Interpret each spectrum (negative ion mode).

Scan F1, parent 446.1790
59.014,6 C2H3O2-
83.025,8 C3H3N2O-
92.051,16 C6H6N-
102.056,5 C4H8NO2-
109.041,10 C5H5N2O-
126.067,34 C5H8N3O-
128.035,25 C5H6NO3-
135.057,5 C7H7N2O-
146.046,7 C5H8NO4-
147.056,10 C8H7N2O-
148.040,19 C8H6NO2-
177.103,6
189.103,11 C11H13N2O-
221.093,4 C11H13N2O3-
233.093,16 C12H13N2O3-
275.115,36 C13H15N4O3-
300.110,4 C14H14N5O3-
317.137,11 C14H17N6O3-
360.168,19 C17H22N5O4- (loss of C2H2N2O2)
386.147,4 C18H20N5O5- (loss of CH4N2O)
404.157,92 C18H22N5O6- (loss of CH2N2)
405.161,8
429.152,11 C19H21N6O6- (loss of NH3)
446.179,100 C19H24N7O6- precursor
Which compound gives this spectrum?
C19H24N7O6-; most likely C19H25N7O6 as [M-H]-. No structure assigned. Likely class: Carboxylic acids and derivatives. Estimated probability 0.99. Collision energy 27.5.
Possible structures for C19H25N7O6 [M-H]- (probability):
  NC1=NC2NCC(CNc3ccc(C(=O)NC(CCC(=O)O)C(=O)O)cc3)NC2C(=O)N1 (37%)
  not listed (63%)

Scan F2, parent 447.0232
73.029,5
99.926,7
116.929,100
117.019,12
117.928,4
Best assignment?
Unknown. Collision energy 27.5.

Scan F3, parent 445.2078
59.014,100 C2H3O2-
71.014,17 C3H3O2-
89.024,23 C3H5O3-
101.024,12 C4H5O3-
113.024,7 C5H5O3-
119.035,13 C4H7O4-
161.025,6 C9H5O3-
161.045,6 C6H9O5-
165.092,8 C10H13O2-
179.056,7 C6H11O6-
385.187,15 C19H29O8- (loss of C2H4O2)
Identity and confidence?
Composition C21H33O10-; not identified further. Estimated probability 0.99. Collision energy 27.5.

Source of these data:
Organism listed for the study: Pleuropterus multiflorus
MS platform: Q Exactive
Dataset: Reference metabolome of Pleuropterus multiflorus, several tissues, redundant spectra removed
